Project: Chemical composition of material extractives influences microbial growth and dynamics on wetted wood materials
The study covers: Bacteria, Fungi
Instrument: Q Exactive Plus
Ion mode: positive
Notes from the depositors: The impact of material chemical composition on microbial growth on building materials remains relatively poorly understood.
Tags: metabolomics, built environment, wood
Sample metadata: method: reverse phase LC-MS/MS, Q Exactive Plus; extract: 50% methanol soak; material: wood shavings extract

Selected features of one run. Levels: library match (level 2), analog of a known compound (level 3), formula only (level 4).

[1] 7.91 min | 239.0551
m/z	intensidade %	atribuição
176.047	100
105.033	70	C7H5O+
205.050	65
163.075	49
59.049	24	C3H7O+
140.047	24
221.044	21	C11H9O5+
221.080	19
155.070	13	C8H11O3+
123.044	11	C7H7O2+
151.039	10	C8H7O3+
192.036	9
149.059	6	C9H9O2+
91.054	5	C7H7+
177.050	5
95.049	5	C6H7O+
175.038	4
204.041	3
87.044	3
208.162	3
163.039	3
147.044	3
119.086	3
137.060	2
97.065	2
What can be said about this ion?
Tentative composition C11H11O6+. (p = 0.66)

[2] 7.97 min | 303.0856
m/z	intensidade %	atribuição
137.060	100	C8H9O2+
151.039	64	C8H7O3+
153.054	31	C8H9O3+
257.080	30	C15H13O4+
123.044	17	C7H7O2+
140.034	16
179.034	15	C9H7O4+
275.054	15	C14H11O6+
137.024	11	C7H5O3+
111.117	7
69.070	6	C5H9+
179.070	6	C10H11O3+
125.059	5	C7H9O2+
285.076	5	C16H13O5+
211.076	5	C14H11O2+
243.064	3
107.049	3
241.085	3
147.044	3
197.044	3
227.071	3
138.063	2
163.075	2
152.043	2
195.101	2
286.219	2
239.069	2
149.060	2
What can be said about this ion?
The ion is C16H15O6+. (p = 0.99)

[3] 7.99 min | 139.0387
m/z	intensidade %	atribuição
111.044	100	C6H7O2+
93.033	45	C6H5O+
139.039	34	C7H7O3+ precursor
65.039	32	C5H5+
56.965	18
98.961	11
83.049	8	C5H7O+
93.070	7
121.028	7	C7H5O2+
116.972	6
108.052	6
112.047	4
95.049	4
69.070	4
125.060	3
125.023	3
121.101	3
79.054	3
81.070	3
95.085	3
113.963	3
96.089	3
What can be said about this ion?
The ion is C7H7O3+. May be an in-source fragment. (p = 1.00)

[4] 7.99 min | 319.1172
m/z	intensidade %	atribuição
167.070	100	C9H11O3+
123.044	28	C7H7O2+
137.060	23	C8H9O2+
147.043	10	C9H7O2+
153.054	9
168.074	6
165.054	5	C9H9O3+
177.054	5
269.081	3
241.085	3
157.050	2	C7H9O4+
107.049	2	C7H7O+
What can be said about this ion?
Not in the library, but it fragments like Epiafzelechin Trimethyl Ether (COc1ccc(C2Oc3cc(OC)cc(OC)c3CC2O)cc1) offset by +1.9793 = +O -CH2. Ion C17H19O6+, neutral C17H18O6. The formula is firmer than the structure.

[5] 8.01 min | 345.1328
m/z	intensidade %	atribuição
137.060	100	C8H9O2+
177.055	55	C10H9O3+
75.026	43
286.219	26
304.230	12
123.044	11	C7H7O2+
151.039	10	C8H7O3+
147.044	9	C9H7O2+
149.060	8	C9H9O2+
117.073	8
163.039	4
98.984	4
285.075	4
203.070	3
175.075	3
193.050	3
93.036	3
138.063	3
131.049	3
277.087	2
178.058	2
191.069	2
153.055	2
238.753	2
163.075	2
Which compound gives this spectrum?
The ion is C19H21O6+. (p = 0.99)

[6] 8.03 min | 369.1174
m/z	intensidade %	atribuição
207.065	100	C11H11O4+
175.039	52	C10H7O3+
147.044	20	C9H7O2+
81.033	14	C5H5O+
123.044	6	C7H7O2+
119.049	6	C8H7O+
151.038	4	C8H7O3+
208.070	4
105.033	4
99.044	3
137.060	3
288.004	3
69.033	3
85.028	3
196.019	3
264.080	3
79.911	3
249.057	3
Annotation?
The ion is C17H21O9+. Likely class: Cinnamic acids and derivatives. (p = 1.00)

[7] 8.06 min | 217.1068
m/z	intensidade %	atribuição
155.070	100	C8H11O3+
173.081	82	C8H13O4+
217.106	58	C10H17O5+ precursor
111.044	53	C6H7O2+
83.049	22	C5H7O+
187.075	19
69.070	11	C5H9+
189.091	11
101.060	11	C5H9O2+
199.095	9	C10H15O4+
111.117	7	C8H15+
156.074	5
129.069	5
174.084	5
89.059	4	C4H9O2+
83.085	4	C6H11+
129.054	2
55.054	2
174.068	2
Best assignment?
The ion is C10H17O5+. (p = 0.99)

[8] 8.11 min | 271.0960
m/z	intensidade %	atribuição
271.096	100	C16H15O4+ precursor
147.044	95	C9H7O2+
161.059	64	C10H9O2+
167.070	50	C9H11O3+
211.075	46	C14H11O2+
253.088	39
183.080	29	C13H11O+
239.070	26	C15H11O3+
225.091	23	C15H13O2+
165.070	23	C13H9+
137.060	17	C8H9O2+
193.086	16
221.059	15	C15H9O2+
123.044	12	C7H7O2+
193.065	12	C14H9O+
243.101	12
119.049	11	C8H7O+
240.077	8
177.054	5
235.096	5
155.085	5	C12H11+
149.059	4	C9H9O2+
178.058	4
235.059	4
256.073	4
133.065	4	C9H9O+
212.080	4
91.054	4
Which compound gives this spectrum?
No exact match. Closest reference: Rhapontigenin, COc1ccc(C=Cc2cc(O)cc(O)c2)cc1O ([M+H]+ 259.0965), shifted by +12.0000 (+C). So [M+H]+ of C16H14O4. The formula is firmer than the structure.

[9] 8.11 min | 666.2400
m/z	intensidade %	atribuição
179.070	100	C10H11O3+
147.044	88	C9H7O2+
137.059	75	C8H9O2+
139.039	30	C7H7O3+
123.044	21	C7H7O2+
299.091	19	C17H15O5+
167.070	19	C9H11O3+
119.049	17	C8H7O+
317.101	17	C17H17O6+
193.049	13	C10H9O4+
335.111	10	C17H19O7+
165.054	10	C9H9O3+
163.039	10	C9H7O3+
149.059	8	C9H9O2+
291.085	6	C15H15O6+
135.044	6	C8H7O2+
180.073	5
151.075	4	C9H11O2+
148.047	4
85.028	4	C4H5O2+
127.039	3
211.060	3
163.075	3
191.070	3
151.039	3
69.033	3
287.092	3
138.063	3
What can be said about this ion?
Likely formula C31H36O15 ([M+NH4]+, ion C31H40NO15+). (p = 0.96)

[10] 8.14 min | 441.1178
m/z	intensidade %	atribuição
271.060	100	C15H11O5+
123.044	73	C7H7O2+
139.039	27	C7H7O3+
147.044	26	C9H7O2+
165.055	22	C9H9O3+
151.039	20	C8H7O3+
137.060	17	C8H9O2+
289.069	7	C15H13O6+
272.063	7
163.038	6	C9H7O3+
167.069	5	C9H11O3+
243.064	5	C14H11O4+
179.033	5	C9H7O4+
301.071	4
234.076	3
229.049	3
149.048	3
108.046	3
145.815	3
100.955	3
Which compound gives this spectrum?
Likely formula C23H20O9 ([M+H]+, ion C23H21O9+). Likely class: Flavonoids. (p = 0.93)

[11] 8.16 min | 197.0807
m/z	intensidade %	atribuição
105.033	100	C7H5O+
151.039	71	C8H7O3+
179.106	55
125.060	54	C7H9O2+
137.060	42	C8H9O2+
153.054	41	C8H9O3+
179.070	38	C10H11O3+
165.054	31	C9H9O3+
135.117	30
133.028	27	C8H5O2+
113.963	21
133.101	20
107.085	19	C8H11+
161.096	16
197.081	14	C10H13O4+ precursor
93.033	13	C6H5O+
109.065	10	C7H9O+
73.028	9	C3H5O2+
93.070	9	C7H9+
81.070	9	C6H9+
95.085	8	C7H11+
111.044	8	C6H7O2+
65.039	7	C5H5+
123.044	7	C7H7O2+
151.075	7	C9H11O2+
179.034	7
147.044	7	C9H7O2+
79.054	7	C6H7+
What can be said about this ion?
The ion is C10H13O4+. (p = 0.99)

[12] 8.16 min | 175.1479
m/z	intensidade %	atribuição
175.148	100	C13H19+ precursor
133.101	64	C10H13+
119.085	52	C9H11+
105.070	13	C8H9+
81.070	8	C6H9+
147.117	8	C11H15+
95.086	7	C7H11+
106.992	5
134.104	5
120.080	5
69.070	4	C5H9+
91.054	4	C7H7+
158.003	4
120.089	3
93.070	3	C7H9+
83.085	2
147.043	2
131.086	2
55.054	2
107.085	1
160.052	1
Best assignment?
The ion is C13H19+. (p = 1.00).
Ranked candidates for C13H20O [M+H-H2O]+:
  2,5,5-trimethyl-1,3,6,7-tetrahydronaphthalen-2-ol, CC1(O)CC=C2C(=CCCC2(C)C)C1, p=0.12
  CC1=CC2=CC(O)CC(C)(C)C2CC1 (in silico), p=0.03
  none of these, p=0.85

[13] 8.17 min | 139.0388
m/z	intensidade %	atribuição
111.044	100	C6H7O2+
139.039	92	C7H7O3+ precursor
93.033	42	C6H5O+
65.039	36	C5H5+
56.965	20
98.961	14
108.052	13
83.049	10	C5H7O+
93.070	8
95.049	5	C6H7O+
116.972	5
112.047	5
121.028	5	C7H5O2+
67.054	5	C5H7+
121.101	4
95.085	4
126.063	3
81.070	2
Identity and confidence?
The ion is C7H7O3+. May be an in-source fragment. (p = 1.00)

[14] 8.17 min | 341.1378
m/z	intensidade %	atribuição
137.060	100	C8H9O2+
291.101	42	C19H15O3+
187.075	38	C12H11O2+
189.091	20	C12H13O2+
263.106	19	C18H15O2+
217.086	17	C13H13O3+
323.128	17	C20H19O4+
279.101	14	C18H15O3+
296.105	11
231.081	7	C17H11O+
292.107	7
247.075	7	C17H11O2+
138.063	6
276.078	4
311.128	4
151.076	4
251.105	4
341.136	3	C20H21O5+ precursor
199.074	3
259.075	3
175.074	3
293.080	3
157.065	3
308.104	3
174.068	3
131.050	3
261.090	2
149.060	2
Best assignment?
The ion is C20H21O5+. (p = 1.00)

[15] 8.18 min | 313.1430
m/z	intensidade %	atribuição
91.054	100	C7H7+
149.023	47	C8H5O3+
97.028	27	C5H5O2+
181.049	25	C9H9O4+
151.039	15	C8H7O3+
211.060	3
92.057	3
150.027	3
Best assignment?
[M+H]+ of C19H20O4: Benzyl butyl phthalate, CCCCOC(=O)c1ccccc1C(=O)OCc1ccccc1, or an isomer much like it. Likely class: Benzene and substituted derivatives. (p = 0.94).
Ranked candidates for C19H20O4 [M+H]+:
  Benzyl butyl phthalate, CCCCOC(=O)c1ccccc1C(=O)OCc1ccccc1, p=0.46
  none of these, p=0.54

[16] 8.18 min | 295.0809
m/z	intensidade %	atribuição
211.060	100	C10H11O5+
157.049	70	C7H9O4+
249.075	34	C13H13O5+
115.039	18	C5H7O3+
129.018	13	C5H5O4+
97.028	11	C5H5O2+
107.049	10	C7H7O+
221.081	10	C12H13O4+
191.034	10	C10H7O4+
212.064	8
277.069	7	C14H13O6+
158.053	7
181.049	5	C9H9O4+
193.049	4	C10H9O4+
165.055	4	C9H9O3+
203.071	4	C12H11O3+
151.039	3
161.060	3
259.097	3
111.007	3
250.079	3
205.049	3
149.023	3
123.044	3
217.086	2
193.086	2
207.030	2
203.091	2
What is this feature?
The ion is C14H15O7+. (p = 0.97)

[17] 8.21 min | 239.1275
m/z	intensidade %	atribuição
105.033	100	C7H5O+
163.075	67	C10H11O2+
59.049	31	C3H7O+
205.049	21
221.117	14	C13H17O3+
151.039	8	C8H7O3+
149.060	6	C9H9O2+
221.081	5
179.070	5	C10H11O3+
123.081	4	C8H11O+
125.059	4	C7H9O2+
97.102	4	C7H13+
153.018	4
179.105	4
78.988	4
197.116	4
91.054	3
Annotation?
Likely formula C13H18O4 ([M+H]+, ion C13H19O4+). (p = 0.94).
Ranked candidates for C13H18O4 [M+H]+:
  2-[2-(2-methoxyethoxy)ethoxy]-1-phenylethanone, COCCOCCOCC(=O)c1ccccc1, p=0.14
  1-(2-hydroxypropoxy)propan-2-yl benzoate, CC(O)COCC(C)OC(=O)c1ccccc1, p=0.09
  none of these, p=0.77

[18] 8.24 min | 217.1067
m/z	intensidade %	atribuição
155.070	100	C8H11O3+
173.081	84	C8H13O4+
217.107	62	C10H17O5+ precursor
111.044	51	C6H7O2+
83.049	22	C5H7O+
69.070	12	C5H9+
101.060	12	C5H9O2+
199.096	9	C10H15O4+
55.054	7	C4H7+
89.059	7	C4H9O2+
156.074	6
111.117	6	C8H15+
174.084	4
129.055	3
127.075	2
143.034	2
What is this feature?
The ion is C10H17O5+. (p = 0.99)

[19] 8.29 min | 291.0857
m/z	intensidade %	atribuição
139.039	100	C7H7O3+
123.044	52	C7H7O2+
147.044	21	C9H7O2+
165.055	12	C9H9O3+
207.065	11	C11H11O4+
137.059	6
140.042	5
138.063	5
124.047	3
161.059	3	C10H9O2+
95.049	3	C6H7O+
179.070	3	C10H11O3+
119.049	3	C8H7O+
151.039	2	C8H7O3+
163.039	2	C9H7O3+
Identity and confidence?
Putatively epicatechin (C15H14O6, [M+H]+): c12c(O)cc(O)cc1OC(c1ccc(O)c(O)c1)C(O)C2 Ambiguous: 3`,4,4`,5,7-Pentahydroxyflavan (Oc1cc(O)c2c(c1)OC(c1ccc(O)c(O)c1)CC2O) fits too. Compound class: Flavonoids.

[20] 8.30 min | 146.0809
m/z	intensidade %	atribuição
146.081	100	C6H12NO3+ precursor
100.075	98	C5H10NO+
105.954	35
103.955	28
82.065	26	C5H8N+
73.065	14	C4H9O+
123.964	13
119.049	9
104.008	8
128.070	7	C6H10NO2+
121.966	6
64.927	4
85.028	4	C4H5O2+
97.064	4
91.054	4
87.906	3
Best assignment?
Likely formula C6H11NO3 ([M+H]+, ion C6H12NO3+). Likely class: Carboxylic acids and derivatives. (p = 0.96).
Ranked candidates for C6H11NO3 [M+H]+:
  CN1CC(O)CC1C(=O)O, p=0.05
  O=C(O)C1CCC(O)CN1, p=0.05
  O=C(O)C1CC(O)CCN1, p=0.03
  none of these, p=0.87

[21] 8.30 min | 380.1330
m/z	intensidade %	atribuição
123.044	100	C7H7O2+
163.039	55	C9H7O3+
193.049	48	C10H9O4+
165.055	37	C9H9O3+
211.060	35	C10H11O5+
147.044	21	C9H7O2+
327.085	17	C18H15O6+
187.039	5	C11H7O3+
317.101	5	C17H17O6+
205.050	5	C11H9O4+
223.059	5	C11H11O5+
151.039	5	C8H7O3+
177.054	4
137.059	4
207.065	3
175.037	3
345.096	3
314.737	3
246.206	3
296.352	3
58.067	2
57.939	2
Which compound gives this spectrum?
Likely formula C18H18O8 ([M+NH4]+, ion C18H22NO8+). Likely class: Flavonoids. (p = 0.99)

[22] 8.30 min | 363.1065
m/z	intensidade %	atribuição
123.044	100	C7H7O2+
193.049	50	C10H9O4+
165.054	45	C9H9O3+
163.039	35	C9H7O3+
147.044	25	C9H7O2+
317.101	14	C17H17O6+
167.070	13	C9H11O3+
100.112	6
151.039	5	C8H7O3+
139.039	5	C7H7O3+
177.054	5	C10H9O3+
210.048	5
205.050	4	C11H9O4+
207.065	4
124.047	4
299.092	4
263.091	4
187.039	4
175.039	3
327.082	3
209.044	3
129.016	3
161.060	3
166.057	3
164.148	3
121.028	2
164.162	2
Which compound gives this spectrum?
Likely formula C18H18O8 ([M+H]+, ion C18H19O8+). (p = 0.94).
Ranked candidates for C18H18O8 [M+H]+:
  O=C(O)CCc1c(O)cc(O)c2c1OC(c1ccc(O)c(O)c1)C(O)C2 (in silico), p=0.09
  COC(=O)Cc1c(O)cc(O)c2c1OC(c1ccc(O)c(O)c1)C(O)C2, p=0.06
  none of these, p=0.85
